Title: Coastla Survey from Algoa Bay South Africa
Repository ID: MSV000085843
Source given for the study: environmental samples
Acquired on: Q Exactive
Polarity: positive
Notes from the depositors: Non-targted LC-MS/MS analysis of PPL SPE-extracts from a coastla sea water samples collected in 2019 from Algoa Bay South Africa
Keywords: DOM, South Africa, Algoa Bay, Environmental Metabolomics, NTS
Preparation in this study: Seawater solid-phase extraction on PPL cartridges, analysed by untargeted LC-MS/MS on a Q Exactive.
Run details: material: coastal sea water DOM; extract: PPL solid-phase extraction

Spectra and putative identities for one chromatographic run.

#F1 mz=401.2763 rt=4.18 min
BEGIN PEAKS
1) 143.118 | 1.000 <C7H15N2O+>
2) 171.113 | 0.919 <C8H15N2O2+>
3) 231.171 | 0.739 <C11H23N2O3+ (loss of C8H14N2O2)>
4) 86.097 | 0.311 <C5H12N+>
5) 270.181 | 0.190 <C13H24N3O3+ (loss of C6H13NO2)>
6) 225.160 | 0.154 <C12H21N2O2+ (loss of C7H16N2O3)>
7) 132.102 | 0.080 <C6H14NO2+>
8) 199.181 | 0.071 <C11H23N2O+>
9) 136.076 | 0.066 <C8H10NO+>
10) 314.355 | 0.051
END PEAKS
C19H37N4O5+; most likely C19H36N4O5 as [M+H]+. No structure assigned. (p = 0.91)

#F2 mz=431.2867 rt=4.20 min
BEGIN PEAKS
1) 173.129 | 1.000 <C8H17N2O2+>
2) 86.097 | 0.733 <C5H12N+>
3) 201.124 | 0.611 <C9H17N2O3+>
4) 231.171 | 0.519 <C11H23N2O3+>
5) 187.145 | 0.160 <C9H19N2O2+>
6) 215.140 | 0.131 <C10H19N2O3+>
7) 101.072 | 0.126 <C4H9N2O+>
8) 183.113 | 0.107 <C9H15N2O2+>
9) 128.107 | 0.103 <C7H14NO+>
10) 132.102 | 0.078 <C6H14NO2+>
END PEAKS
C20H39N4O6+; most likely C20H38N4O6 as [M+H]+. No structure assigned. (p = 0.93)

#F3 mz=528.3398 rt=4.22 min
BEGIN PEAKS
1) 203.103 | 1.000 <C8H15N2O4+>
2) 185.165 | 0.364 <C10H21N2O+>
3) 213.160 | 0.320 <C11H21N2O2+>
4) 86.097 | 0.274 <C5H12N+>
5) 316.187 | 0.095 <C14H26N3O5+>
6) 326.245 | 0.041 <C17H32N3O3+>
END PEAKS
C25H46N5O7+; most likely C25H45N5O7 as [M+H]+. No structure assigned. Likely class: Polypeptides. (p = 0.99).
Possible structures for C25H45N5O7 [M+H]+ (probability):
  11% CC(C)CC(NC(=O)C(N)C(C)C)C(=O)NC(CC(C)C)C(=O)N1CCCC1C(=O)NC(CO)C(=O)O
  89% other

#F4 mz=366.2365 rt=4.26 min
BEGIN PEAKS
1) 366.236 | 1.000 <C17H33N3NaO4+ (precursor)>
2) 253.152 | 0.377 <C11H22N2NaO3+ (loss of C6H11NO)>
3) 154.084 | 0.137 <C6H13NNaO2+>
4) 164.068 | 0.063 <C7H11NNaO2+>
5) 267.168 | 0.061 <C12H24N2NaO3+ (loss of C5H9NO)>
6) 140.068 | 0.041 <C5H11NNaO2+>
7) 168.102 | 0.038 <C9H14NO2+ (loss of C8H19N2NaO2)>
8) 150.091 | 0.035 <C9H12NO+>
9) 314.340 | 0.020
END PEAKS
C17H33N3NaO4+; most likely C17H33N3O4 as [M+Na]+. No structure assigned. (p = 0.90)

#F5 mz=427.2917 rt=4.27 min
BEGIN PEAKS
1) 213.160 | 1.000 <C11H21N2O2+>
2) 185.165 | 0.825 <C10H21N2O+>
3) 116.071 | 0.786 <C5H10NO2+>
4) 86.097 | 0.734 <C5H12N+>
5) 199.144 | 0.462 <C10H19N2O2+>
6) 171.150 | 0.443 <C9H19N2O+>
7) 215.139 | 0.375 <C10H19N2O3+>
8) 229.155 | 0.279 <C11H21N2O3+ (loss of C10H18N2O2)>
9) 312.228 | 0.221 <C16H30N3O3+ (loss of C5H9NO2)>
10) 267.207 | 0.097 <C15H27N2O2+ (loss of C6H12N2O3)>
END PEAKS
C21H39N4O5+; most likely C21H38N4O5 as [M+H]+. No structure assigned. (p = 0.97).
Possible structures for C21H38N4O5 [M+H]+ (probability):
  5% CC(C)CC(N)C(=O)NC(C(=O)NC(C(=O)N1CCCC1C(=O)O)C(C)C)C(C)C (in silico)
  5% CCC(C)C(N)C(=O)NC(C(=O)NC(C(=O)N1CCCC1C(=O)O)C(C)C)C(C)C (in silico)
  90% other

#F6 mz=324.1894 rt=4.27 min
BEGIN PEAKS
1) 324.189 | 1.000 <C14H27N3NaO4+ (precursor)>
2) 211.105 | 0.622 <C8H16N2NaO3+ (loss of C6H11NO)>
3) 154.084 | 0.116 <C6H13NNaO2+ (loss of C8H14N2O2)>
4) 109.101 | 0.068 <C8H13+>
5) 209.154 | 0.044 <C13H21O2+ (loss of CH6N3NaO2)>
6) 314.341 | 0.032
7) 211.085 | 0.031
8) 250.938 | 0.028
9) 127.112 | 0.028 <C8H15O+ (loss of C6H12N3NaO3)>
END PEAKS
C14H27N3NaO4+; most likely C14H27N3O4 as [M+Na]+. No structure assigned. Another ion of the same compound would help confirm this. (p = 0.92)

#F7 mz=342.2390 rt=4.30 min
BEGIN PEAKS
1) 229.155 | 1.000 <C11H21N2O3+ (loss of C6H11NO)>
2) 183.149 | 0.339 <C10H19N2O+ (loss of C7H13NO3)>
3) 86.097 | 0.253 <C5H12N+>
4) 211.144 | 0.199 <C11H19N2O2+ (loss of C6H13NO2)>
5) 342.239 | 0.154 <C17H32N3O4+ (precursor)>
6) 118.087 | 0.091
7) 197.129 | 0.079
END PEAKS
[M+H]+ of diprotin A (C17H31N3O4); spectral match. CCC(C)C(N)C(=O)N1CCCC1C(=O)NC(C(=O)O)C(C)CC Regioisomers cannot be ruled out by MS2.

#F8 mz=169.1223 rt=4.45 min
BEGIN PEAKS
1) 111.081 | 1.000 <C7H11O+ (loss of C3H6O)>
2) 127.112 | 0.959 <C8H15O+ (loss of C2H2O)>
3) 109.102 | 0.673 <C8H13+ (loss of C2H4O2)>
4) 169.122 | 0.205 <C10H17O2+ (precursor)>
5) 128.020 | 0.108
6) 109.065 | 0.078 <C7H9O+ (loss of C3H8O)>
7) 81.071 | 0.067 <C6H9+ (loss of C4H8O2)>
8) 86.956 | 0.049
9) 123.081 | 0.048 <C8H11O+ (loss of C2H6O)>
10) 151.112 | 0.042 <C10H15O+ (loss of H2O)>
END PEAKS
Ion formula C10H17O2+; adduct and structure open. (p = 1.00)

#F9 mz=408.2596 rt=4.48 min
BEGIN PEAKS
1) 408.260 | 1.000 <C19H38NO8+ (precursor)>
2) 252.144 | 0.689 <C10H22NO6+ (loss of C9H16O2)>
3) 390.249 | 0.494 <C19H36NO7+ (loss of H2O)>
4) 118.087 | 0.227 <C5H12NO2+>
5) 86.097 | 0.143 <C5H12N+>
6) 215.139 | 0.079
7) 346.259 | 0.064 <C18H36NO5+ (loss of CH2O3)>
8) 100.076 | 0.048 <C5H10NO+>
9) 216.123 | 0.043 <C10H18NO4+ (loss of C9H20O4)>
10) 243.134 | 0.043
END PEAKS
Ion C19H38NO8+; neutral C19H37NO8, RDBE 2; structure open.

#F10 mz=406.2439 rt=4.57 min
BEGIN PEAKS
1) 406.244 | 1.000 <C19H36NO8+ (precursor)>
2) 252.144 | 0.593 <C10H22NO6+ (loss of C9H14O2)>
3) 388.233 | 0.442 <C19H34NO7+ (loss of H2O)>
4) 118.087 | 0.258 <C5H12NO2+>
5) 109.102 | 0.087 <C8H13+>
6) 100.076 | 0.048 <C5H10NO+>
7) 344.244 | 0.041 <C18H34NO5+ (loss of CH2O3)>
8) 216.123 | 0.035 <C10H18NO4+ (loss of C9H18O4)>
9) 326.234 | 0.028 <C18H32NO4+ (loss of CH4O4)>
10) 155.107 | 0.024 <C9H15O2+>
END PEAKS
Best ion formula, uncertain: C19H36NO8+. (p = 0.67)

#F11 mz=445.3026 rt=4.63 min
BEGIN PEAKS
1) 86.097 | 1.000 <C5H12N+>
2) 173.129 | 0.344 <C8H17N2O2+>
3) 124.112 | 0.212 <C8H14N+>
4) 201.124 | 0.209 <C9H17N2O3+>
5) 197.129 | 0.205 <C10H17N2O2+>
6) 185.165 | 0.203 <C10H21N2O+>
7) 187.144 | 0.201 <C9H19N2O2+>
8) 233.149 | 0.196 <C10H21N2O4+>
9) 231.171 | 0.187 <C11H23N2O3+>
10) 245.186 | 0.159 <C12H25N2O3+>
END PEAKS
C21H41N4O6+; most likely C21H40N4O6 as [M+H]+. No structure assigned. (p = 0.96)

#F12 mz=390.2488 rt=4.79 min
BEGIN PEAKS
1) 390.249 | 1.000 <C19H36NO7+ (precursor)>
2) 236.149 | 0.824 <C10H22NO5+ (loss of C9H14O2)>
3) 372.238 | 0.377 <C19H34NO6+ (loss of H2O)>
4) 144.102 | 0.105 <C7H14NO2+>
5) 86.097 | 0.062 <C5H12N+>
6) 109.102 | 0.046 <C8H13+>
END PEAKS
C19H36NO7+ fits the precursor and fragments; [M+H]+ of C19H35NO7. Structure not assigned.

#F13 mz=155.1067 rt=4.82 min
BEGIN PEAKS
1) 155.107 | 1.000 <C9H15O2+ (precursor)>
2) 109.102 | 0.558 <C8H13+ (loss of CH2O2)>
3) 137.096 | 0.378 <C9H13O+ (loss of H2O)>
4) 95.086 | 0.234 <C7H11+ (loss of C2H4O2)>
5) 113.964 | 0.074
END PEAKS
C9H15O2+; most likely C9H14O2 as [M+H]+. No structure assigned. (p = 0.96).
Possible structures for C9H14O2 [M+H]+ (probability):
  43% 2-nonen-4-olide, CCCCCC1C=CC(=O)O1
  5% 2-butan-2-yl-2,3-dihydropyran-6-one, CCC(C)C1CC=CC(=O)O1
  3% 2-butyl-3-methyl-2H-furan-5-one, CCCCC1OC(=O)C=C1C
  49% other

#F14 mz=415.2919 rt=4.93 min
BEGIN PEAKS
1) 86.097 | 1.000 <C5H12N+>
2) 199.181 | 0.341 <C11H23N2O+>
3) 157.134 | 0.269 <C8H17N2O+>
4) 185.129 | 0.229 <C9H17N2O2+>
5) 231.171 | 0.152 <C11H23N2O3+ (loss of C9H16N2O2)>
6) 272.176 | 0.136
7) 171.113 | 0.120 <C8H15N2O2+>
8) 227.176 | 0.104 <C12H23N2O2+ (loss of C8H16N2O3)>
9) 284.199 | 0.087
10) 245.185 | 0.083
END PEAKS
C20H39N4O5+; most likely C20H38N4O5 as [M+H]+. No structure assigned. (p = 0.95)

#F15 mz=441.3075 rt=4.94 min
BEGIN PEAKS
1) 86.097 | 1.000 <C5H12N+>
2) 213.160 | 0.809 <C11H21N2O2+>
3) 185.165 | 0.730 <C10H21N2O+>
4) 229.155 | 0.535 <C11H21N2O3+>
5) 116.071 | 0.500 <C5H10NO2+>
6) 169.134 | 0.243 <C9H17N2O+>
7) 183.149 | 0.183 <C10H19N2O+>
8) 211.144 | 0.181 <C11H19N2O2+>
9) 197.129 | 0.148 <C10H17N2O2+>
10) 326.243 | 0.143
END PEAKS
C22H41N4O5+; most likely C22H40N4O5 as [M+H]+. No structure assigned. (p = 0.98)

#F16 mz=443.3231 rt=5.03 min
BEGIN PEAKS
1) 86.097 | 1.000 <C5H12N+>
2) 185.165 | 0.435 <C10H21N2O+>
3) 213.160 | 0.333 <C11H21N2O2+>
4) 171.149 | 0.320 <C9H19N2O+>
5) 199.144 | 0.291 <C10H19N2O2+>
6) 231.170 | 0.265 <C11H23N2O3+>
7) 245.186 | 0.241 <C12H25N2O3+ (loss of C10H18N2O2)>
8) 312.227 | 0.094
9) 132.102 | 0.048 <C6H14NO2+>
END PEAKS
C22H43N4O5+; most likely C22H42N4O5 as [M+H]+. No structure assigned. (p = 0.99)

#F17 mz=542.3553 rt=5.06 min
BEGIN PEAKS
1) 201.124 | 1.000 <C9H17N2O3+>
2) 173.129 | 0.861 <C8H17N2O2+>
3) 314.207 | 0.624 <C15H28N3O4+>
4) 86.097 | 0.401 <C5H12N+>
5) 116.071 | 0.273 <C5H10NO2+>
6) 215.139 | 0.209 <C10H19N2O3+>
7) 229.155 | 0.197 <C11H21N2O3+>
8) 199.181 | 0.104 <C11H23N2O+>
9) 187.144 | 0.092 <C9H19N2O2+>
10) 427.292 | 0.078 <C21H39N4O5+ (loss of C5H9NO2)>
END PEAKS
C26H48N5O7+; most likely C26H47N5O7 as [M+H]+. No structure assigned. (p = 0.99)

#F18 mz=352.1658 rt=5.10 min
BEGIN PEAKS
1) 159.092 | 1.000 <C10H11N2+ tryptophan immonium>
2) 144.081 | 0.503 <C10H10N+>
3) 335.139 | 0.467 <C20H19N2O3+ (loss of NH3)>
4) 130.065 | 0.399 <C9H8N+ indolylmethyl (quinolinium)>
5) 132.081 | 0.284 <C9H10N+>
6) 170.060 | 0.239 <C11H8NO+ (loss of C9H14N2O2)>
7) 120.081 | 0.182 <C8H10N+ phenylalanine immonium>
8) 146.060 | 0.109 <C9H8NO+>
END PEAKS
C20H21N3O3, seen as [M+H]+. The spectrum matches Trp-Phe, NC(Cc1c[nH]c2ccccc12)C(=O)NC(Cc1ccccc1)C(=O)O (MSI level 2). No standard was run, so an isomer is possible.

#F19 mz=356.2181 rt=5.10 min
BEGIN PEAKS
1) 86.097 | 1.000 <C5H12N+>
2) 132.102 | 0.672 <C6H14NO2+>
3) 197.129 | 0.477 <C10H17N2O2+ (loss of C7H13NO3)>
4) 129.066 | 0.174 <C5H9N2O2+>
5) 84.045 | 0.124 <C4H6NO+>
END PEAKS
Ion formula C17H30N3O5+; adduct and structure open. (p = 1.00)

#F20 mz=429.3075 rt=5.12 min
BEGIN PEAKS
1) 86.097 | 1.000 <C5H12N+>
2) 157.134 | 0.260 <C8H17N2O+>
3) 185.129 | 0.215 <C9H17N2O2+>
4) 245.186 | 0.158 <C12H25N2O3+ (loss of C9H16N2O2)>
5) 199.181 | 0.137 <C11H23N2O+>
6) 227.175 | 0.071 <C12H23N2O2+>
7) 298.212 | 0.047
8) 203.139 | 0.042 <C9H19N2O3+>
END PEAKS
C21H41N4O5+; most likely C21H40N4O5 as [M+H]+. No structure assigned. (p = 0.99)

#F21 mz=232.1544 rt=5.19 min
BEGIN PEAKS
1) 109.102 | 1.000 <C8H13+ (loss of C3H9NO4)>
2) 127.112 | 0.620 <C8H15O+ (loss of C3H7NO3)>
3) 197.117 | 0.575 <C11H17O3+ (loss of H2O + NH3)>
4) 173.117 | 0.177 <C9H17O3+ (loss of C2H5NO)>
5) 155.107 | 0.138 <C9H15O2+ (loss of C2H7NO2)>
6) 179.107 | 0.074 <C11H15O2+ (loss of 2 H2O + NH3)>
7) 161.097 | 0.056 <C11H13O+ (loss of H9NO3)>
8) 153.127 | 0.053 <C10H17O+ (loss of CH5NO3)>
9) 223.193 | 0.047
10) 137.097 | 0.040 <C9H13O+ (loss of C2H9NO3)>
END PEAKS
Ion formula C11H22NO4+; adduct and structure open. (p = 1.00)

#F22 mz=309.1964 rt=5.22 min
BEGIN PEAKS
1) 309.197 | 1.000 <C20H25N2O+ (precursor)>
2) 278.154 | 0.458 <C19H20NO+ (loss of CH5N)>
3) 136.112 | 0.341 <C9H14N+ (loss of C11H11NO)>
4) 105.070 | 0.288 <C8H9+>
5) 131.086 | 0.172 <C10H11+ (loss of C10H14N2O)>
6) 158.060 | 0.157 <C10H8NO+ (loss of C10H17N)>
7) 117.070 | 0.133 <C9H9+ (loss of C11H16N2O)>
8) 245.070 | 0.112
9) 198.092 | 0.088 <C13H12NO+ (loss of C7H13N)>
10) 263.088 | 0.083
END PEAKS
Ion formula C20H25N2O+; adduct and structure open. (p = 0.95)

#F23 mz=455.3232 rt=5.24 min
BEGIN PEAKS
1) 229.155 | 1.000 <C11H21N2O3+>
2) 86.097 | 0.814 <C5H12N+>
3) 227.176 | 0.498 <C12H23N2O2+>
4) 199.181 | 0.489 <C11H23N2O+>
5) 116.071 | 0.236 <C5H10NO2+>
6) 340.260 | 0.054 <C18H34N3O3+ (loss of C5H9NO2)>
7) 314.349 | 0.043
END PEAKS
C23H43N4O5+; most likely C23H42N4O5 as [M+H]+. No structure assigned. Likely class: Polypeptides. (p = 0.97)

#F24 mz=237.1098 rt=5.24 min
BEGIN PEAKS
1) 193.120 | 1.000 <C10H18NaO2+ (loss of CO2)>
2) 237.110 | 0.149 <C11H18NaO4+ (precursor)>
3) 220.170 | 0.090
4) 191.107 | 0.053
5) 107.086 | 0.046 <C8H11+ (loss of C3H7NaO4)>
6) 219.139 | 0.042
END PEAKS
C11H18NaO4+; most likely C11H18O4 as [M+Na]+. No structure assigned. (p = 0.92)

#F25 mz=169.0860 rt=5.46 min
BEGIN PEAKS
1) 109.065 | 1.000 <C7H9O+ (loss of C2H4O2)>
2) 95.050 | 0.913 <C6H7O+ (loss of C3H6O2)>
3) 91.055 | 0.763 <C7H7+ (loss of C2H6O3)>
4) 81.071 | 0.423 <C6H9+ (loss of C3H4O3)>
5) 169.086 | 0.171 <C9H13O3+ (precursor)>
6) 155.070 | 0.125 <C8H11O3+ (loss of CH2)>
7) 86.956 | 0.119
8) 137.060 | 0.118 <C8H9O2+ (loss of CH4O)>
9) 128.020 | 0.104
10) 123.081 | 0.095 <C8H11O+ (loss of CH2O2)>
END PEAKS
Ion formula C9H13O3+; adduct and structure open. (p = 1.00)

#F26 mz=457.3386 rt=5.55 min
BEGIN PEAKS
1) 86.097 | 1.000 <C5H12N+>
2) 185.165 | 0.368 <C10H21N2O+>
3) 227.175 | 0.285 <C12H23N2O2+>
4) 213.160 | 0.262 <C11H21N2O2+>
5) 199.181 | 0.261 <C11H23N2O+>
6) 245.186 | 0.218 <C12H25N2O3+>
7) 231.170 | 0.163 <C11H23N2O3+>
8) 326.244 | 0.064 <C17H32N3O3+ (loss of C6H13NO2)>
END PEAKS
C23H45N4O5+; most likely C23H44N4O5 as [M+H]+. No structure assigned. (p = 0.97)

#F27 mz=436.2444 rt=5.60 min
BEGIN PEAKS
1) 245.150 | 1.000 <C11H21N2O4+ (loss of C11H13NO2)>
2) 86.097 | 0.562 <C5H12N+>
3) 174.091 | 0.252 <C11H12NO+>
4) 418.234 | 0.208 <C22H32N3O5+ (loss of H2O)>
5) 199.144 | 0.188 <C10H19N2O2+>
6) 132.066 | 0.123 <C5H10NO3+>
7) 436.246 | 0.111 <C22H34N3O6+ (precursor)>
8) 192.102 | 0.089 <C11H14NO2+>
9) 182.118 | 0.085 <C10H16NO2+>
10) 217.155 | 0.074 <C10H21N2O3+>
END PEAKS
C22H34N3O6+; most likely C22H33N3O6 as [M+H]+. No structure assigned. (p = 0.96)

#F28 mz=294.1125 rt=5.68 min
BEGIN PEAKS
1) 294.112 | 1.000 <C18H16NO3+ (precursor)>
2) 248.107 | 0.810 <C17H14NO+ (loss of CH2O2)>
3) 276.102 | 0.769 <C18H14NO2+ (loss of H2O)>
4) 107.050 | 0.558 <C7H7O+ (loss of C11H9NO2)>
5) 131.049 | 0.345 <C9H7O+ (loss of C9H9NO2)>
6) 246.091 | 0.241 <C17H12NO+ (loss of CH4O2)>
7) 170.060 | 0.222 <C11H8NO+ (loss of C7H8O2)>
8) 160.076 | 0.215 <C10H10NO+ (loss of C8H6O2)>
9) 196.065 | 0.106
10) 230.097 | 0.080 <C17H12N+ (loss of CH2O2 + H2O)>
END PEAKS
C18H16NO3+; most likely C18H15NO3 as [M+H]+. No structure assigned. (p = 0.86)

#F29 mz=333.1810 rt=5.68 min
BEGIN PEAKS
1) 333.180 | 1.000 <C18H25N2O4+ (precursor)>
2) 287.139 | 0.870 <C16H19N2O3+ (loss of C2H6O)>
3) 319.165 | 0.863 <C17H23N2O4+ (loss of CH2)>
4) 301.154 | 0.185
5) 259.145 | 0.053 <C15H19N2O2+ (loss of C3H6O2)>
END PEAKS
C18H25N2O4+; most likely C18H24N2O4 as [M+H]+. No structure assigned. (p = 0.90)

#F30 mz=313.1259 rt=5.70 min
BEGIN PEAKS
1) 313.126 | 1.000 <C13H22NaO7+ (precursor)>
2) 213.074 | 0.217 <C8H14NaO5+ (loss of C5H8O2)>
3) 227.089 | 0.212 <C9H16NaO5+ (loss of C4H6O2)>
4) 209.079 | 0.204 <C9H14NaO4+ (loss of C4H8O3)>
5) 195.063 | 0.046 <C8H12NaO4+ (loss of C5H10O3)>
6) 248.901 | 0.026
7) 127.037 | 0.025 <C4H8NaO3+ (loss of C9H14O4)>
8) 141.127 | 0.015 <C9H17O+ (loss of C4H5NaO6)>
9) 227.067 | 0.014
10) 192.911 | 0.012
END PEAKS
C13H22NaO7+; most likely C13H22O7 as [M+Na]+. No structure assigned. (p = 0.97).
Possible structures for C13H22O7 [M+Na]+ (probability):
  13% COC(=O)CC(C)OC(=O)CC(C)OC(=O)CC(C)O
  87% other

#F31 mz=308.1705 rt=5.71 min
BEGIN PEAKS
1) 101.060 | 1.000 <C5H9O2+>
2) 87.045 | 0.575 <C4H7O2+>
3) 83.050 | 0.446 <C5H7O+>
4) 187.097 | 0.178 <C9H15O4+ (loss of C4H11NO3)>
5) 105.055 | 0.178 <C4H9O3+>
6) 169.086 | 0.151 <C9H13O3+ (loss of C4H13NO4)>
7) 155.070 | 0.103 <C8H11O3+ (loss of C5H15NO4)>
8) 205.107 | 0.088 <C9H17O5+ (loss of C4H9NO2)>
9) 173.081 | 0.085 <C8H13O4+ (loss of C5H13NO3)>
10) 191.092 | 0.062 <C8H15O5+ (loss of C5H11NO2)>
END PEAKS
Ion formula C13H26NO7+; adduct and structure open. (p = 1.00)

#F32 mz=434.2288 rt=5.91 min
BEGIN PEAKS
1) 86.097 | 1.000 <C5H12N+>
2) 174.091 | 0.832 <C11H12NO+>
3) 192.102 | 0.747 <C11H14NO2+>
4) 180.102 | 0.708 <C10H14NO2+>
5) 197.129 | 0.609 <C10H17N2O2+>
6) 434.227 | 0.569 <C22H32N3O6+ (precursor)>
7) 243.134 | 0.479 <C11H19N2O4+ (loss of C11H13NO2)>
8) 416.218 | 0.433 <C22H30N3O5+ (loss of H2O)>
9) 406.234 | 0.363 <C21H32N3O5+ (loss of CO)>
10) 209.129 | 0.282 <C11H17N2O2+>
END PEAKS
C22H32N3O6+; most likely C22H31N3O6 as [M+H]+. No structure assigned. (p = 0.87)

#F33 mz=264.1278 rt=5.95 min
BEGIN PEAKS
1) 196.065 | 1.000 <C7H10N5S+ (loss of C5H8)>
2) 264.128 | 0.916 <C12H18N5S+ (precursor)>
3) 208.065 | 0.187 <C8H10N5S+ (loss of C4H8)>
END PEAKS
C12H18N5S+; most likely C12H17N5S as [M+H]+. No structure assigned. (p = 0.98).
Possible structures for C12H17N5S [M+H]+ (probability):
  50% CSc1nc(NCC=C(C)C)c2ncn(C)c2n1
  9% CSc1nc(NCC=C(C)C)c2c(ncn2C)n1
  3% CSc1nc(NCC=C(C)C)c2n[nH]c(C)c2n1
  38% other

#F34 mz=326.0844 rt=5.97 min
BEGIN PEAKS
1) 107.050 | 1.000 <C7H7O+>
2) 202.032 | 0.691 <C11H8NOS+ (loss of C7H8O2)>
3) 259.099 | 0.690 <C18H13NO+•>
4) 326.085 | 0.395 <C18H16NO3S+ (precursor)>
5) 276.102 | 0.253 <C18H14NO2+ (loss of H2OS)>
6) 308.074 | 0.131 <C18H14NO2S+ (loss of H2O)>
7) 174.037 | 0.110 <C10H8NS+ (loss of C8H8O3)>
8) 131.049 | 0.082 <C9H7O+ (loss of C9H9NO2S)>
9) 248.107 | 0.068 <C17H14NO+ (loss of CH2O2S)>
10) 170.060 | 0.062 <C11H8NO+ (loss of C7H8O2S)>
END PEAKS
C18H16NO3S+; most likely C18H15NO3S as [M+H]+. No structure assigned. (p = 0.73)

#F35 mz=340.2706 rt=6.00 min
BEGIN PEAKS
1) 340.271 | 1.000 <C17H34N5O2+ (precursor)>
2) 154.134 | 0.334 <C8H16N3+ (loss of C9H18N2O2)>
3) 197.140 | 0.304 <C9H17N4O+ (loss of C8H17NO)>
4) 152.118 | 0.170 <C8H14N3+ (loss of C9H20N2O2)>
5) 155.118 | 0.161 <C8H15N2O+ (loss of C9H19N3O)>
6) 323.244 | 0.095 <C17H31N4O2+ (loss of NH3)>
7) 281.223 | 0.089 <C16H29N2O2+ (loss of CH5N3)>
8) 280.239 | 0.068 <C16H30N3O+ (loss of CH4N2O)>
9) 305.234 | 0.056 <C17H29N4O+ (loss of H2O + NH3)>
10) 172.145 | 0.054 <C8H18N3O+ (loss of C9H16N2O)>
END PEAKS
C17H34N5O2+; most likely C17H33N5O2 as [M+H]+. No structure assigned. (p = 0.74)

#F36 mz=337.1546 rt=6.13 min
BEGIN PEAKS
1) 292.097 | 1.000 <C18H14NO3+ (loss of C2H7N)>
2) 186.055 | 0.813 <C11H8NO2+ (loss of C9H13NO)>
3) 107.050 | 0.682 <C7H7O+>
4) 274.086 | 0.142 <C18H12NO2+ (loss of C2H9NO)>
5) 158.060 | 0.054 <C10H8NO+ (loss of C10H13NO2)>
END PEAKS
Level 4: C20H20N2O3 | [M+H]+.

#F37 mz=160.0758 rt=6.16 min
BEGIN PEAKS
1) 132.081 | 1.000 <C9H10N+ (loss of CO)>
2) 160.076 | 0.433 <C10H10NO+ (precursor)>
3) 117.058 | 0.117 <C8H7N+•>
4) 91.055 | 0.040 <C7H7+ (loss of C3H3NO)>
END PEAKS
C10H10NO+; most likely C10H9NO as [M+H]+. No structure assigned. Likely class: Indoles and derivatives. (p = 0.91).
Possible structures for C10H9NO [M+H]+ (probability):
  14% 1-Methyl-1H-indole-3-carbaldehyde, Cn1cc(C=O)c2ccccc21
  6% Echinopsine, Cn1ccc(=O)c2ccccc21
  5% 2-methylindolizine-1-carbaldehyde, Cc1cn2ccccc2c1C=O
  75% other

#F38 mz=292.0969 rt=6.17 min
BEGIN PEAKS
1) 107.050 | 1.000 <C7H7O+ (loss of C11H7NO2)>
2) 186.055 | 0.906 <C11H8NO2+ (loss of C7H6O)>
3) 292.097 | 0.281 <C18H14NO3+ (precursor)>
4) 274.086 | 0.119 <C18H12NO2+ (loss of H2O)>
5) 158.060 | 0.093 <C10H8NO+ (loss of C8H6O2)>
END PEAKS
Ion formula C18H14NO3+; adduct and structure open. (p = 1.00)
